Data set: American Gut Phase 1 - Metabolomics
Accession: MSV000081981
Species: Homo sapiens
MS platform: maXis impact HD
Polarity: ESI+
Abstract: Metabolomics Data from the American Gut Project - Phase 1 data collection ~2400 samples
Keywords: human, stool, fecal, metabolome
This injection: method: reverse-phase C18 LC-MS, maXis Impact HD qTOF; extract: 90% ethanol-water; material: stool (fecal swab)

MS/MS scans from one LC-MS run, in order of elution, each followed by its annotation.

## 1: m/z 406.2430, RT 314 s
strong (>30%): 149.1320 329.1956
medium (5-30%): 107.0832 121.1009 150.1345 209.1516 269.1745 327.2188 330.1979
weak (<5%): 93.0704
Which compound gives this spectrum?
Likely formula C19H32O8 ([M+NH4]+, ion C19H36NO8+). (p = 0.99).
Annotated peaks: 329.1956 = C17H29O6+ loss of C2H7NO2; 269.1745 = C15H25O4+ loss of C4H11NO4; 149.1320 = C11H17+; 121.1009 = C9H13+

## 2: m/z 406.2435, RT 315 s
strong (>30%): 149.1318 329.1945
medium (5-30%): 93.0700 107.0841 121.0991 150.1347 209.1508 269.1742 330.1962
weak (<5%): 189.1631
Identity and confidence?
Likely formula C19H32O8 ([M+NH4]+, ion C19H36NO8+). (p = 0.98).
Annotated peaks: 329.1945 = C17H29O6+ loss of C2H7NO2; 269.1742 = C15H25O4+ loss of C4H11NO4; 189.1631 = C14H21+; 149.1318 = C11H17+; 93.0700 = C7H9+

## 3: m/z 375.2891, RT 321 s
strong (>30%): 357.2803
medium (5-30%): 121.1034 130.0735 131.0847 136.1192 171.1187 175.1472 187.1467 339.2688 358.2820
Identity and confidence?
Ion formula C24H39O3+; adduct and structure open. (p = 1.00).
Annotated peaks: 357.2803 = C24H37O2+ loss of H2O; 339.2688 = C24H35O+ loss of 2 H2O; 187.1467 = C14H19+ loss of C10H20O3; 175.1472 = C13H19+; 131.0847 = C10H11+

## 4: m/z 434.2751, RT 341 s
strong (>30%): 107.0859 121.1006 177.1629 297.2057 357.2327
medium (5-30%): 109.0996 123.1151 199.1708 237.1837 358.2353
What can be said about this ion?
Likely formula C21H36O8 ([M+NH4]+, ion C21H40NO8+). (p = 0.96).
Possible structures for C21H36O8 [M+NH4]+ (probability): [7-acetyloxy-4,4-bis(3-acetyloxypropyl)heptyl] acetate, CC(=O)OCCCC(CCCOC(C)=O)(CCCOC(C)=O)CCCOC(C)=O 0.07; [(2S,3S,4R)-2,3,4-triacetyloxytridecyl] acetate, CCCCCCCCCC(OC(C)=O)C(OC(C)=O)C(COC(C)=O)OC(C)=O 0.05; not listed 0.88
Annotated peaks: 297.2057 = C17H29O4+ loss of C4H11NO4; 237.1837 = C15H25O2+ loss of C6H15NO6; 177.1629 = C13H21+; 121.1006 = C9H13+; 107.0859 = C8H11+

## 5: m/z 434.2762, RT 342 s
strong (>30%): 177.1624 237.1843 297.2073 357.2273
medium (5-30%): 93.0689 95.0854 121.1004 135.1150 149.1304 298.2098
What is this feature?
Ion formula C21H40NO8+; adduct and structure open. (p = 1.00).
Annotated peaks: 357.2273 = C19H33O6+ loss of C2H7NO2; 237.1843 = C15H25O2+ loss of C6H15NO6; 177.1624 = C13H21+; 121.1004 = C9H13+; 95.0854 = C7H11+; 93.0689 = C7H9+

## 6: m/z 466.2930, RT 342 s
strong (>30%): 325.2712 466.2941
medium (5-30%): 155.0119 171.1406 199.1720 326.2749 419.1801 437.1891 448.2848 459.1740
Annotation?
Fragments are those of a lysophosphatidylethanolamine. Mass fits LPE 17:1, C22H44NO7P, as [M+H]+.
Annotated peaks: 466.2941 = precursor; 325.2712 = C20H37O3+ loss of C2H8NO4P

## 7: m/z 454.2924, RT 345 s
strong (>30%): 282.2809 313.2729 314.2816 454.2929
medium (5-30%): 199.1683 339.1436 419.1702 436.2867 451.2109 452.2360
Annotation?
[M+H]+ of LPE 16:0, C21H44NO7P (rule-based lipid annotation).
Annotated peaks: 454.2929 = precursor; 313.2729 = C19H37O3+ loss of C2H8NO4P; 199.1683 = C12H23O2+

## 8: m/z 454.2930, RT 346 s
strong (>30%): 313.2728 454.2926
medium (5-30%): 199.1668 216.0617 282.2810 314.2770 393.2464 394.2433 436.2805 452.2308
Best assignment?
Lipid: LPE 16:0 (C21H44NO7P, [M+H]+). The spectrum gives chain length, not branching or attachment site.
Annotated peaks: 454.2926 = precursor; 436.2805 = C21H43NO6P+ loss of H2O; 313.2728 = C19H37O3+ loss of C2H8NO4P; 216.0617 = C5H15NO6P+

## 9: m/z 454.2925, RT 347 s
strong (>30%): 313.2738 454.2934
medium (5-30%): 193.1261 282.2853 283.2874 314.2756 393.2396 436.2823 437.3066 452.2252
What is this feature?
lysophosphatidylethanolamine; LPE 16:0; C21H44NO7P; [M+H]+.
Annotated peaks: 454.2934 = precursor; 436.2823 = C21H43NO6P+ loss of H2O; 393.2396 = C19H38O6P+ loss of C2H7NO; 313.2738 = C19H37O3+ loss of C2H8NO4P

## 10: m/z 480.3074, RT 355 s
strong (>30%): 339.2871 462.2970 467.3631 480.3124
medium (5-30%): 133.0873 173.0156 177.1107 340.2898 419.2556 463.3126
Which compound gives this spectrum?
Level 3: LPE 18:1 | C23H46NO7P | [M+H]+.
Annotated peaks: 480.3124 = precursor; 462.2970 = C23H45NO6P+ loss of H2O; 419.2556 = C21H40O6P+ loss of C2H7NO; 339.2871 = C21H39O3+ loss of C2H8NO4P; 177.1107 = C8H17O4+

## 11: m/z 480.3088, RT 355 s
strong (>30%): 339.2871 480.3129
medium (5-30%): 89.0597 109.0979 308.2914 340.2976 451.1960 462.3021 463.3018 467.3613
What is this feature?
LPE 18:1, C23H46NO7P, [M+H]+; lysophosphatidylethanolamine by its class-specific fragments.
Annotated peaks: 480.3129 = precursor; 339.2871 = C21H39O3+ loss of C2H8NO4P; 89.0597 = C4H9O2+

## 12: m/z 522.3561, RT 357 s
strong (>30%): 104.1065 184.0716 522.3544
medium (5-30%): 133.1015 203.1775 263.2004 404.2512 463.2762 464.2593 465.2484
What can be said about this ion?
LPC 18:1, C26H52NO7P, [M+H]+; lysophosphatidylcholine by its class-specific fragments.
Annotated peaks: 522.3544 = precursor; 263.2004 = C17H27O2+; 184.0716 = C9H12O4+•; 133.1015 = C10H13+; 104.1065 = C5H14NO+

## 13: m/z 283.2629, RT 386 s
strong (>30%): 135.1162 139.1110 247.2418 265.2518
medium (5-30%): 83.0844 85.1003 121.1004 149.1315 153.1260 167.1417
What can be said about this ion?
Ion formula C18H35O2+; adduct and structure open. (p = 1.00).
Annotated peaks: 265.2518 = C18H33O+ loss of H2O; 247.2418 = C18H31+ loss of 2 H2O; 167.1417 = C11H19O+ loss of C7H16O; 149.1315 = C11H17+ loss of C7H18O2; 139.1110 = C9H15O+ loss of C9H20O; 135.1162 = C10H15+ loss of C8H20O2; 121.1004 = C9H13+ loss of C9H22O2; 85.1003 = C6H13+ loss of C12H22O2; 83.0844 = C6H11+

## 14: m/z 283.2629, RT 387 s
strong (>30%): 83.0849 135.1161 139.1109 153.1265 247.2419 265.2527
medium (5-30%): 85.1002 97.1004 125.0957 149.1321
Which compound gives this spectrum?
Ion formula C18H35O2+; adduct and structure open. (p = 1.00).
Annotated peaks: 265.2527 = C18H33O+ loss of H2O; 247.2419 = C18H31+ loss of 2 H2O; 153.1265 = C10H17O+ loss of C8H18O; 149.1321 = C11H17+ loss of C7H18O2; 139.1109 = C9H15O+ loss of C9H20O; 135.1161 = C10H15+ loss of C8H20O2; 125.0957 = C8H13O+ loss of C10H22O; 97.1004 = C7H13+ loss of C11H22O2; 85.1002 = C6H13+ loss of C12H22O2; 83.0849 = C6H11+

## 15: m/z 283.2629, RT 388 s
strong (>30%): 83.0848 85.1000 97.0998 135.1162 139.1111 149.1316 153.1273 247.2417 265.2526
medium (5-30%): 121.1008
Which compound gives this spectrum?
Ion formula C18H35O2+; adduct and structure open. (p = 1.00).
Annotated peaks: 265.2526 = C18H33O+ loss of H2O; 247.2417 = C18H31+ loss of 2 H2O; 153.1273 = C10H17O+ loss of C8H18O; 149.1316 = C11H17+ loss of C7H18O2; 139.1111 = C9H15O+ loss of C9H20O; 135.1162 = C10H15+ loss of C8H20O2; 121.1008 = C9H13+ loss of C9H22O2; 83.0848 = C6H11+

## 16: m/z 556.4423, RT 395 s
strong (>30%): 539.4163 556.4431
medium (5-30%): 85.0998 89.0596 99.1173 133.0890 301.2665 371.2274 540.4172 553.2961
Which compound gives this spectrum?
Ion formula C28H62NO9+; adduct and structure open. (p = 0.91).
Annotated peaks: 556.4431 = precursor; 539.4163 = C28H59O9+ loss of NH3; 371.2274 = C16H35O9+ loss of C12H27N; 99.1173 = C7H15+; 89.0596 = C4H9O2+

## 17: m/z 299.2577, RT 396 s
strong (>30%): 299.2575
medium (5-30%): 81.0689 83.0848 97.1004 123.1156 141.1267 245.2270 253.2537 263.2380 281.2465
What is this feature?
Ion formula C18H35O3+; adduct and structure open. (p = 1.00).
Annotated peaks: 299.2575 = precursor; 281.2465 = C18H33O2+ loss of H2O; 263.2380 = C18H31O+ loss of 2 H2O; 253.2537 = C17H33O+ loss of CH2O2; 245.2270 = C18H29+ loss of 3 H2O; 141.1267 = C9H17O+ loss of C9H18O2; 123.1156 = C9H15+ loss of C9H20O3; 97.1004 = C7H13+; 83.0848 = C6H11+; 81.0689 = C6H9+

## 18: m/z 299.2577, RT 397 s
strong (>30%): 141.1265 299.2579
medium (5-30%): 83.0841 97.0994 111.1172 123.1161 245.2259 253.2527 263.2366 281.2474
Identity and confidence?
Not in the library, but it fragments like FA 18:2 offset by +18.0106 = +H2O. That gives C18H35O3+. Treat the relationship as a lead only.
Annotated peaks: 299.2579 = precursor; 281.2474 = C18H33O2+ loss of H2O; 263.2366 = C18H31O+ loss of 2 H2O; 245.2259 = C18H29+ loss of 3 H2O; 141.1265 = C9H17O+ loss of C9H18O2; 123.1161 = C9H15+ loss of C9H20O3; 111.1172 = C8H15+ loss of C10H20O3

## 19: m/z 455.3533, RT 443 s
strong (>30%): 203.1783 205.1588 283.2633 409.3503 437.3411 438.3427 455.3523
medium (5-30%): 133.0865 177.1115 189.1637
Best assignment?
Ion formula C30H47O3+; adduct and structure open. (p = 0.94).
Possible structures (probability): CC1CCC2(C(=O)O)CCC3(C)C(=CCC4C5(C)CC(=O)CC(C)(C)C5CCC43C)C2C1C as [M+H]+ 0.05; Hederagenin, CC1(C)CCC2(C(=O)O)CCC3(C)C(=CCC4C5(C)CCC(O)C(C)(CO)C5CCC43C)C2C1 as [M+H-H2O]+ 0.05; not listed 0.90
Annotated peaks: 455.3523 = precursor; 437.3411 = C30H45O2+ loss of H2O; 283.2633 = C18H35O2+ loss of C12H12O; 205.1588 = C14H21O+; 203.1783 = C15H23+; 189.1637 = C14H21+
